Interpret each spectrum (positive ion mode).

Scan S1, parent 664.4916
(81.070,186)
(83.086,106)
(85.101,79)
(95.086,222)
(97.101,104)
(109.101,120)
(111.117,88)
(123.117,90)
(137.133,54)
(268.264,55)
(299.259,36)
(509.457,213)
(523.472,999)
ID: [M+H]+ of PE 30:0, C35H70NO8P (rule-based lipid annotation). It comes off at 359 s.
Fragment ions: 81.070 C6H9+; 83.086 C6H11+; 85.101 C6H13+; 95.086 C7H11+; 97.101 C7H13+; 109.101 C8H13+; 111.117 C8H15+; 123.117 C9H15+; 137.133 C10H17+; 268.264 C17H34NO+; 509.457 C32H61O4+ (C3H10NO4P lost); 523.472 C33H63O4+ (C2H8NO4P lost)

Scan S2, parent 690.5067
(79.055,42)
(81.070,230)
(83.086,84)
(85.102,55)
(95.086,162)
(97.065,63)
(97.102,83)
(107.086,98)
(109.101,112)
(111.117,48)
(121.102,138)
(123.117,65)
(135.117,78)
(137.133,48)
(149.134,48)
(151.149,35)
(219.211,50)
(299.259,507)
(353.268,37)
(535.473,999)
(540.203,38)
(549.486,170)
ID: The ion is C37H73NO8P+. Likely class: Glycerophospholipids. Estimated probability 1.00. It comes off at 349 s.
Fragment ions: 79.055 C6H7+; 81.070 C6H9+; 83.086 C6H11+; 85.102 C6H13+; 95.086 C7H11+; 97.065 C6H9O+; 97.102 C7H13+; 107.086 C8H11+; 109.101 C8H13+; 111.117 C8H15+; 121.102 C9H13+; 123.117 C9H15+; 135.117 C10H15+; 137.133 C10H17+; 149.134 C11H17+; 219.211 C16H27+; 299.259 C18H35O3+; 535.473 C34H63O4+ (C3H10NO4P lost); 549.486 C35H65O4+ (C2H8NO4P lost)

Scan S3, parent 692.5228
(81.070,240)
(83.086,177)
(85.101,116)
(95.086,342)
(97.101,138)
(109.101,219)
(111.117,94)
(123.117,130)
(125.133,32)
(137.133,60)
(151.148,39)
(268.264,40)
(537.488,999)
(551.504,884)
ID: Level 3: PE 32:0 | C37H74NO8P | [M+H]+. Sum composition; the individual chains are not resolved. It comes off at 354 s.
Fragment ions: 81.070 C6H9+; 83.086 C6H11+; 85.101 C6H13+; 95.086 C7H11+; 97.101 C7H13+; 109.101 C8H13+; 111.117 C8H15+; 123.117 C9H15+; 137.133 C10H17+; 537.488 C34H65O4+ (C3H10NO4P lost); 551.504 C35H67O4+ (C2H8NO4P lost)

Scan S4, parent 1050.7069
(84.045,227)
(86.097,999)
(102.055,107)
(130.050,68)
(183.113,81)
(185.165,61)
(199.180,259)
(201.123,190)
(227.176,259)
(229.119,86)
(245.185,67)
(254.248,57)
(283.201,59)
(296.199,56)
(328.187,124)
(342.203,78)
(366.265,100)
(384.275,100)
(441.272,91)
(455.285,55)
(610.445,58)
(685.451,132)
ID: C54H96N7O13+; most likely C54H95N7O13 as [M+H]+. No structure assigned. Likely class: Peptidomimetics. Estimated probability 0.92. It comes off at 353 s.
Ranked candidates for C54H95N7O13 [M+H]+: CC(C)CCCCCCCCCC1CC(=O)NC(CCC(=O)O)C(=O)NC(CC(C)C)C(=O)NC(CC(C)C)C(=O)NC(CC(C)C)C(=O)NC(CC(=O)O)C(=O)NC(CC(C)C)C(=O)NC(CC(C)C)C(=O)O1 (in silico) 19%; [Ile4,7]Surfactin, CCCCCCCCCCCCC1CC(=O)NC(CCC(=O)O)C(=O)NC(CC(C)C)C(=O)NC(CC(C)C)C(=O)NC(C(C)CC)C(=O)NC(CC(=O)O)C(=O)NC(CC(C)C)C(=O)NC(C(C)CC)C(=O)O1 3%; something else 78%
Fragment ions: 84.045 C4H6NO+; 86.097 C5H12N+; 102.055 C4H8NO2+; 130.050 C5H8NO3+; 183.113 C9H15N2O2+; 185.165 C10H21N2O+; 199.180 C11H23N2O+; 201.123 C9H17N2O3+; 227.176 C12H23N2O2+; 229.119 C10H17N2O4+; 254.248 C16H32NO+

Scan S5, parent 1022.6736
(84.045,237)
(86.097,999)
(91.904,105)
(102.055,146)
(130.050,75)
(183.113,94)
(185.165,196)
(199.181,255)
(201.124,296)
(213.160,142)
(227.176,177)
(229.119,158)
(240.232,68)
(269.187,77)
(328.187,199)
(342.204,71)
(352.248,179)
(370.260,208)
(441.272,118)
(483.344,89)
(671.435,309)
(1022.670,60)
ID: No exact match. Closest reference: Surfactin D, CC(C)CCCCCCCCCCC1CC(=O)NC(CCC(=O)O)C(=O)NC(CC(C)C)C(=O)NC(CC(C)C)C(=O)NC(C(C)C)C(=O)NC(CC(=O)O)C(=O)NC(CC(C)C)C(=O)NC(CC(C)C)C(=O)O1 ([M+H]+ 1050.7061), shifted by -28.0313 (-C2H4). 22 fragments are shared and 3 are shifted. Likely C52H91N7O13, observed as [M+H]+. Reads as C2H4 fewer (chain two carbons shorter). The formula is firmer than the structure. It comes off at 350 s.
Fragment ions: 84.045 C4H6NO+; 86.097 C5H12N+; 102.055 C4H8NO2+; 130.050 C5H8NO3+; 183.113 C9H15N2O2+; 185.165 C10H21N2O+; 199.181 C11H23N2O+; 201.124 C9H17N2O3+; 227.176 C12H23N2O2+; 240.232 C15H30NO+; 269.187 C14H25N2O3+; 328.187 C15H26N3O5+; 1022.670 precursor

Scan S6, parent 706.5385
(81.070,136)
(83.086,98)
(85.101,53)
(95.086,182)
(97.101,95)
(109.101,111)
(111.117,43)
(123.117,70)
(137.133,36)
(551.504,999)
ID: The ion is C38H77NO8P+. Likely class: Glycerophospholipids. Estimated probability 1.00. It comes off at 353 s.
Fragment ions: 81.070 C6H9+; 83.086 C6H11+; 85.101 C6H13+; 95.086 C7H11+; 97.101 C7H13+; 109.101 C8H13+; 111.117 C8H15+; 123.117 C9H15+; 551.504 C35H67O4+ (C3H10NO4P lost)

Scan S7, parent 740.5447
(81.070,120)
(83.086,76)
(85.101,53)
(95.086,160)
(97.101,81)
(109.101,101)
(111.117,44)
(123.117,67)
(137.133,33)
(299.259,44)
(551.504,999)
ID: phosphatidylglycerol (or its isomer BMP); PG 32:0; C38H75O10P; [M+NH4]+. Only the total of carbons and double bonds is known. It comes off at 348 s.
Fragment ions: 81.070 C6H9+; 83.086 C6H11+; 85.101 C6H13+; 95.086 C7H11+; 97.101 C7H13+; 109.101 C8H13+; 111.117 C8H15+; 123.117 C9H15+; 299.259 C18H35O3+; 551.504 C35H67O4+ (C3H12NO6P lost)

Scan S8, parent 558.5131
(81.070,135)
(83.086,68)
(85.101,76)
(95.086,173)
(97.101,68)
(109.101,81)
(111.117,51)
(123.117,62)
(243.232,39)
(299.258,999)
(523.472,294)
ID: Best ion formula, uncertain: C33H68NO5+. It comes off at 356 s.
Fragment ions: 81.070 C6H9+; 83.086 C6H11+; 85.101 C6H13+; 95.086 C7H11+; 97.101 C7H13+; 109.101 C8H13+; 111.117 C8H15+; 123.117 C9H15+; 299.258 C18H35O3+; 523.472 C33H63O4+ (H2O + NH3 lost)

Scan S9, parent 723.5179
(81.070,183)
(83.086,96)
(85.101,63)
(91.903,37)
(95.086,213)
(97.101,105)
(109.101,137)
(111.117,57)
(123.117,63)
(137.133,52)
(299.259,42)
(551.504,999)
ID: C38H76O10P+; most likely C38H75O10P as [M+H]+. No structure assigned. Likely class: Glycerophospholipids. Estimated probability 0.98. It comes off at 353 s.
Fragment ions: 81.070 C6H9+; 83.086 C6H11+; 85.101 C6H13+; 95.086 C7H11+; 97.101 C7H13+; 109.101 C8H13+; 111.117 C8H15+; 123.117 C9H15+; 137.133 C10H17+; 299.259 C18H35O3+; 551.504 C35H67O4+ (C3H9O6P lost)

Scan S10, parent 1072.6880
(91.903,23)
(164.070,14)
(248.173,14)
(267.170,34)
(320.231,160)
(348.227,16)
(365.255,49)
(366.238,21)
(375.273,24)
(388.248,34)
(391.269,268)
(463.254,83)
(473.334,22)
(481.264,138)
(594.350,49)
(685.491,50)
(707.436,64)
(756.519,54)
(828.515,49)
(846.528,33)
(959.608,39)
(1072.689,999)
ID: Surfactin D, CC(C)CCCCCCCCCCC1CC(=O)NC(CCC(=O)O)C(=O)NC(CC(C)C)C(=O)NC(CC(C)C)C(=O)NC(C(C)C)C(=O)NC(CC(=O)O)C(=O)NC(CC(C)C)C(=O)NC(CC(C)C)C(=O)O1 or a close isomer (C54H95N7O13, [M+Na]+). Estimated probability 0.93. It comes off at 349 s.
Ranked candidates for C54H95N7O13 [M+Na]+: Surfactin D, CC(C)CCCCCCCCCCC1CC(=O)NC(CCC(=O)O)C(=O)NC(CC(C)C)C(=O)NC(CC(C)C)C(=O)NC(C(C)C)C(=O)NC(CC(=O)O)C(=O)NC(CC(C)C)C(=O)NC(CC(C)C)C(=O)O1 35%; CCC(C)CCCCCCCCC1CC(=O)NC(CCC(=O)OC)C(=O)NC(CC(C)C)C(=O)NC(CC(C)C)C(=O)NC(C(C)C)C(=O)NC(CC(=O)O)C(=O)NC(CC(C)C)C(=O)NC(CC(C)C)C(=O)O1 9%; CCCC1NC(=O)C(CCC(=O)O)NC(=O)CC(CCCCCCCCCCCC(C)C)OC(=O)C(C(C)C)NC(=O)C(CC(C)C)NC(=O)C(CC(=O)O)NC(=O)C(CC(C)C)NC(=O)C(CC(C)C)NC1=O 7%; CCC(C)C1NC(=O)C(CC(C)C)NC(=O)C(CC(=O)O)NC(=O)C(C(C)C)NC(=O)C(CC(C)C)NC(=O)C(CC(C)C)NC(=O)C(CCC(=O)O)NC(=O)CC(CCCCCCCCCCC(C)C)OC1=O (in silico) 4%; CCC(C)CCCCCCCCC1CC(=O)NC(CCC(=O)OC)C(=O)NC(CC(C)C)C(=O)NC(CC(C)C)C(=O)NC(C(C)C)C(=O)NC(CC(=O)O)C(=O)NC(CC(C)C)C(=O)NC(C(C)CC)C(=O)O1 4%; something else 41%
Fragment ions: 248.173 C12H23N3NaO+; 267.170 C14H23N2O3+; 348.227 C17H31N3NaO3+; 828.515 C44H70N5O10+; 1072.689 precursor

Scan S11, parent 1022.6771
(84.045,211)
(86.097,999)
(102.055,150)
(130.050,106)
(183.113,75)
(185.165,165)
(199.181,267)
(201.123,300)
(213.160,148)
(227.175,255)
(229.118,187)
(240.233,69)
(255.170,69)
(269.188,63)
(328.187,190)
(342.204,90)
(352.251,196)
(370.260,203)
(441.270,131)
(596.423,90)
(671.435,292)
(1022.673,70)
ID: C52H92N7O13+; most likely C52H91N7O13 as [M+H]+. No structure assigned. Likely class: Peptidomimetics. Estimated probability 0.97. It comes off at 349 s.
Ranked candidates for C52H91N7O13 [M+H]+: CC(C)CCCCCCCCCC1CC(=O)NC(CCC(=O)O)C(=O)NC(CC(C)C)C(=O)NC(CC(C)C)C(=O)NC(C(C)C)C(=O)NC(CC(=O)O)C(=O)NC(CC(C)C)C(=O)NC(C(C)C)C(=O)O1 44%; CCC(C)CCCCCCCCC1CC(=O)NC(CCC(=O)O)C(=O)NC(CC(C)C)C(=O)NC(CC(C)C)C(=O)NC(C(C)C)C(=O)NC(CC(=O)O)C(=O)NC(CC(C)C)C(=O)NC(C(C)C)C(=O)O1 12%; CCCCCCCCCCCCCC1OC(=O)C(CC(C)C)NC(=O)C(CC(C)C)NC(=O)C(CC(=O)O)NC(=O)C(C(C)C)NC(=O)C(CC(C)C)NC(=O)C(C(C)C)NC(=O)C(CCC(=O)O)NC1=O 4%; something else 40%
Fragment ions: 84.045 C4H6NO+; 86.097 C5H12N+; 102.055 C4H8NO2+; 130.050 C5H8NO3+; 183.113 C9H15N2O2+; 185.165 C10H21N2O+; 199.181 C11H23N2O+; 201.123 C9H17N2O3+; 213.160 C11H21N2O2+; 227.175 C12H23N2O2+; 229.118 C10H17N2O4+; 240.233 C15H30NO+; 255.170 C13H23N2O3+; 352.251 C21H30N5+; 596.423 C27H58N5O9+; 1022.673 precursor

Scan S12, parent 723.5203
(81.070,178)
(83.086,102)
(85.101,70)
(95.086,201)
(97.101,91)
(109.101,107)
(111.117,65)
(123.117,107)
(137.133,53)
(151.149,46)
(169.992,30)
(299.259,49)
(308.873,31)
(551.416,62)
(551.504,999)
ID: C38H76O10P+; most likely C38H75O10P as [M+H]+. No structure assigned. Likely class: Glycerophospholipids. Estimated probability 0.98. It comes off at 351 s.
Fragment ions: 81.070 C6H9+; 83.086 C6H11+; 85.101 C6H13+; 95.086 C7H11+; 97.101 C7H13+; 109.101 C8H13+; 111.117 C8H15+; 123.117 C9H15+; 137.133 C10H17+; 151.149 C11H19+; 299.259 C18H35O3+; 551.504 C35H67O4+ (C3H9O6P lost)

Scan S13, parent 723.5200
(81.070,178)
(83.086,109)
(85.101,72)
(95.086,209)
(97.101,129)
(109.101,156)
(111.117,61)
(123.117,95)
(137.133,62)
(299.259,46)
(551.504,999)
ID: C38H76O10P+; most likely C38H75O10P as [M+H]+. No structure assigned. Likely class: Glycerophospholipids. Estimated probability 0.98. It comes off at 358 s.
Fragment ions: 81.070 C6H9+; 83.086 C6H11+; 85.101 C6H13+; 95.086 C7H11+; 97.101 C7H13+; 109.101 C8H13+; 111.117 C8H15+; 123.117 C9H15+; 137.133 C10H17+; 299.259 C18H35O3+; 551.504 C35H67O4+ (C3H9O6P lost)

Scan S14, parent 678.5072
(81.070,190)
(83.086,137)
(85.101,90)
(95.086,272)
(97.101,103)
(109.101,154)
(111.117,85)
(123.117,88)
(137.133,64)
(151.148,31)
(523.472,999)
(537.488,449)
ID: PE 31:0, C36H72NO8P, [M+H]+; phosphatidylethanolamine by its class-specific fragments. Only the total of carbons and double bonds is known. It comes off at 356 s.
Fragment ions: 81.070 C6H9+; 83.086 C6H11+; 85.101 C6H13+; 95.086 C7H11+; 97.101 C7H13+; 109.101 C8H13+; 111.117 C8H15+; 123.117 C9H15+; 137.133 C10H17+; 523.472 C33H63O4+ (C3H10NO4P lost); 537.488 C34H65O4+ (C2H8NO4P lost)

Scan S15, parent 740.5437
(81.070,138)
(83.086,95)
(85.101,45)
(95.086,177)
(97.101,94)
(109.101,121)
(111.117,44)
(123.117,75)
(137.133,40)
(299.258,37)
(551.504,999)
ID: Fragments are those of a phosphatidylglycerol (or its isomer BMP). Mass fits PG 32:0, C38H75O10P, as [M+NH4]+. It comes off at 354 s.
Fragment ions: 81.070 C6H9+; 83.086 C6H11+; 85.101 C6H13+; 95.086 C7H11+; 97.101 C7H13+; 109.101 C8H13+; 111.117 C8H15+; 123.117 C9H15+; 551.504 C35H67O4+ (C3H12NO6P lost)

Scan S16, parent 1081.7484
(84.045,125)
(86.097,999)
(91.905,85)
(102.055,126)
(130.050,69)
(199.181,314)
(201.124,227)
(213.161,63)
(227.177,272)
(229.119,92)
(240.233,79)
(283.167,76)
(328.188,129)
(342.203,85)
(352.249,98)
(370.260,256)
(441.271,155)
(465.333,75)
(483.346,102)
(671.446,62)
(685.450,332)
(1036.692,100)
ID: C55H101N8O13+; most likely C55H97N7O13 as [M+NH4]+. No structure assigned. Likely class: Peptidomimetics. Estimated probability 0.93. It comes off at 351 s.
Fragment ions: 84.045 C4H6NO+; 86.097 C5H12N+; 102.055 C4H8NO2+; 130.050 C5H8NO3+; 199.181 C11H23N2O+; 201.124 C9H17N2O3+; 213.161 C11H21N2O2+; 240.233 C15H30NO+; 1036.692 C53H94N7O13+ (C2H7N lost)

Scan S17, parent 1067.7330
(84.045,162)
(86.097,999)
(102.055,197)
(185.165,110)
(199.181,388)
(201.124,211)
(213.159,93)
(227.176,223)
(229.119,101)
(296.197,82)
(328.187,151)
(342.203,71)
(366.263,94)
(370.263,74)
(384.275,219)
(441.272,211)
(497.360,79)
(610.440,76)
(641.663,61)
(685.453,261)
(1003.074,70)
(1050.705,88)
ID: Surfactin D, CC(C)CCCCCCCCCCC1CC(=O)NC(CCC(=O)O)C(=O)NC(CC(C)C)C(=O)NC(CC(C)C)C(=O)NC(C(C)C)C(=O)NC(CC(=O)O)C(=O)NC(CC(C)C)C(=O)NC(CC(C)C)C(=O)O1 or a close isomer (C54H95N7O13, [M+NH4]+). Likely class: Peptidomimetics. Estimated probability 0.95. It comes off at 350 s.
Ranked candidates for C54H95N7O13 [M+NH4]+: Surfactin D, CC(C)CCCCCCCCCCC1CC(=O)NC(CCC(=O)O)C(=O)NC(CC(C)C)C(=O)NC(CC(C)C)C(=O)NC(C(C)C)C(=O)NC(CC(=O)O)C(=O)NC(CC(C)C)C(=O)NC(CC(C)C)C(=O)O1 14%; CCCCCCCCCCCCCC1CC(=O)NC(CCC(=O)O)C(=O)NC(CC(C)C)C(=O)NC(CC(C)C)C(=O)NC(C(C)C)C(=O)NC(CC(=O)O)C(=O)NC(CC(C)C)C(=O)NC(CC(C)C)C(=O)O1 (in silico) 4%; something else 82%
Fragment ions: 84.045 C4H6NO+; 86.097 C5H12N+; 102.055 C4H8NO2+; 185.165 C10H21N2O+; 199.181 C11H23N2O+; 201.124 C9H17N2O3+; 213.159 C11H21N2O2+; 227.176 C12H23N2O2+; 296.197 C15H26N3O3+; 366.263 C21H36NO4+; 610.440 C28H60N5O9+; 641.663 C45H85O+; 1050.705 C54H96N7O13+ (NH3 lost)

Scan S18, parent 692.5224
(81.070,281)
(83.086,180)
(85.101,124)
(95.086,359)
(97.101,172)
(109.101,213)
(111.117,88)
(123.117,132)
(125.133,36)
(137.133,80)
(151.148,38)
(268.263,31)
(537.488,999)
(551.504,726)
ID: phosphatidylethanolamine; PE 32:0; C37H74NO8P; [M+H]+. Sum composition; the individual chains are not resolved. It comes off at 360 s.
Fragment ions: 81.070 C6H9+; 83.086 C6H11+; 85.101 C6H13+; 95.086 C7H11+; 97.101 C7H13+; 109.101 C8H13+; 111.117 C8H15+; 123.117 C9H15+; 137.133 C10H17+; 537.488 C34H65O4+ (C3H10NO4P lost); 551.504 C35H67O4+ (C2H8NO4P lost)

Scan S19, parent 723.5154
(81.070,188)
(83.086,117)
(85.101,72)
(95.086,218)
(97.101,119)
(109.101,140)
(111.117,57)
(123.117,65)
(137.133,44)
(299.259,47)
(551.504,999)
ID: C38H76O10P+; most likely C38H75O10P as [M+H]+. No structure assigned. Estimated probability 0.98. It comes off at 361 s.
Fragment ions: 81.070 C6H9+; 83.086 C6H11+; 85.101 C6H13+; 95.086 C7H11+; 97.101 C7H13+; 109.101 C8H13+; 111.117 C8H15+; 123.117 C9H15+; 137.133 C10H17+; 299.259 C18H35O3+; 551.504 C35H67O4+ (C3H9O6P lost)

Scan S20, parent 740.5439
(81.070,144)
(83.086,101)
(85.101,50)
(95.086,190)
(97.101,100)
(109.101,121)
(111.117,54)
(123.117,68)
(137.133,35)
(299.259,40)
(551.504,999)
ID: Level 3: PG 32:0 | C38H75O10P | [M+NH4]+. It comes off at 360 s.
Fragment ions: 81.070 C6H9+; 83.086 C6H11+; 85.101 C6H13+; 95.086 C7H11+; 97.101 C7H13+; 109.101 C8H13+; 111.117 C8H15+; 123.117 C9H15+; 299.259 C18H35O3+; 551.504 C35H67O4+ (C3H12NO6P lost)

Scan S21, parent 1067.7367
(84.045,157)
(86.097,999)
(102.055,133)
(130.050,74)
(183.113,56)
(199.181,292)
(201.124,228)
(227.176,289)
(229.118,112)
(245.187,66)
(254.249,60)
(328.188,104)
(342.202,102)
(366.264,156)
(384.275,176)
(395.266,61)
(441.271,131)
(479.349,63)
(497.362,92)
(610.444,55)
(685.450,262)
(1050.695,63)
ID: Surfactin D, CC(C)CCCCCCCCCCC1CC(=O)NC(CCC(=O)O)C(=O)NC(CC(C)C)C(=O)NC(CC(C)C)C(=O)NC(C(C)C)C(=O)NC(CC(=O)O)C(=O)NC(CC(C)C)C(=O)NC(CC(C)C)C(=O)O1 or a close isomer (C54H95N7O13, [M+NH4]+). Likely class: Peptidomimetics. Estimated probability 0.96. It comes off at 349 s.
Ranked candidates for C54H95N7O13 [M+NH4]+: Surfactin D, CC(C)CCCCCCCCCCC1CC(=O)NC(CCC(=O)O)C(=O)NC(CC(C)C)C(=O)NC(CC(C)C)C(=O)NC(C(C)C)C(=O)NC(CC(=O)O)C(=O)NC(CC(C)C)C(=O)NC(CC(C)C)C(=O)O1 14%; CCCCCCCCCCCCCC1CC(=O)NC(CCC(=O)O)C(=O)NC(CC(C)C)C(=O)NC(CC(C)C)C(=O)NC(C(C)C)C(=O)NC(CC(=O)O)C(=O)NC(CC(C)C)C(=O)NC(CC(C)C)C(=O)O1 (in silico) 4%; something else 82%
Fragment ions: 84.045 C4H6NO+; 86.097 C5H12N+; 102.055 C4H8NO2+; 130.050 C5H8NO3+; 183.113 C9H15N2O2+; 199.181 C11H23N2O+; 201.124 C9H17N2O3+; 227.176 C12H23N2O2+; 229.118 C10H17N2O4+; 245.187 C12H25N2O3+; 254.249 C16H32NO+; 342.202 C16H28N3O5+

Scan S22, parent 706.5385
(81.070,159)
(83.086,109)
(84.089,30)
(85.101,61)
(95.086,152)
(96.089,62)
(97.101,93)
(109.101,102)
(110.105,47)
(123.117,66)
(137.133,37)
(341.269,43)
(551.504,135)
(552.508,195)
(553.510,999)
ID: The ion is C38H77NO8P+. Likely class: Glycerophospholipids. Estimated probability 0.94. It comes off at 356 s.
Fragment ions: 81.070 C6H9+; 83.086 C6H11+; 85.101 C6H13+; 95.086 C7H11+; 97.101 C7H13+; 109.101 C8H13+; 123.117 C9H15+; 341.269 C20H37O4+; 551.504 C35H67O4+ (C3H10NO4P lost)

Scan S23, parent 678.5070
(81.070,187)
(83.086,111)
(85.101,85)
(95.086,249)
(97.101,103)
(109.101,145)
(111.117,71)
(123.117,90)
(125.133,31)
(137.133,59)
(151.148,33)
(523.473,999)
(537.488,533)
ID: phosphatidylethanolamine; PE 31:0; C36H72NO8P; [M+H]+. It comes off at 351 s.
Fragment ions: 81.070 C6H9+; 83.086 C6H11+; 85.101 C6H13+; 95.086 C7H11+; 97.101 C7H13+; 109.101 C8H13+; 111.117 C8H15+; 123.117 C9H15+; 137.133 C10H17+; 523.473 C33H63O4+ (C3H10NO4P lost); 537.488 C34H65O4+ (C2H8NO4P lost)

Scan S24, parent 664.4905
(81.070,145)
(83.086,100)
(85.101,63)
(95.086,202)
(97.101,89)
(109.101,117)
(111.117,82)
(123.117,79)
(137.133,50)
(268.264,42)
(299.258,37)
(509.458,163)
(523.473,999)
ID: PE 30:0, C35H70NO8P, [M+H]+; phosphatidylethanolamine by its class-specific fragments. It comes off at 354 s.
Fragment ions: 81.070 C6H9+; 83.086 C6H11+; 85.101 C6H13+; 95.086 C7H11+; 97.101 C7H13+; 109.101 C8H13+; 111.117 C8H15+; 123.117 C9H15+; 137.133 C10H17+; 268.264 C17H34NO+; 509.458 C32H61O4+ (C3H10NO4P lost); 523.473 C33H63O4+ (C2H8NO4P lost)

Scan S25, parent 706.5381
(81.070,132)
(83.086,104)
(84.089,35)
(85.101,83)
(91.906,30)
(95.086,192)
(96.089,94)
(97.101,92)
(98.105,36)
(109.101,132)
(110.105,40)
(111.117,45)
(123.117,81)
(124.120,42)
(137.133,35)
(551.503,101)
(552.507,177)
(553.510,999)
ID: The ion is C38H77NO8P+. Estimated probability 0.94. It comes off at 357 s.
Fragment ions: 81.070 C6H9+; 83.086 C6H11+; 85.101 C6H13+; 95.086 C7H11+; 97.101 C7H13+; 109.101 C8H13+; 111.117 C8H15+; 123.117 C9H15+; 551.503 C35H67O4+ (C3H10NO4P lost)

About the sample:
Source: Bacillus subtilis
MS platform: Q Exactive
Study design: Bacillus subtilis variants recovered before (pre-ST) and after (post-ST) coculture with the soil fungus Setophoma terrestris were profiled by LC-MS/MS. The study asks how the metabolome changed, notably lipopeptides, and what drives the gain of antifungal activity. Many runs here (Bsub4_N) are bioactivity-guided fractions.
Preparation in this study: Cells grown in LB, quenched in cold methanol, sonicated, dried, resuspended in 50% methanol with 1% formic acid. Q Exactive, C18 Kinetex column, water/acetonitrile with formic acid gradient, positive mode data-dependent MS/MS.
Dataset: Bacillus-Fungus interaction IV
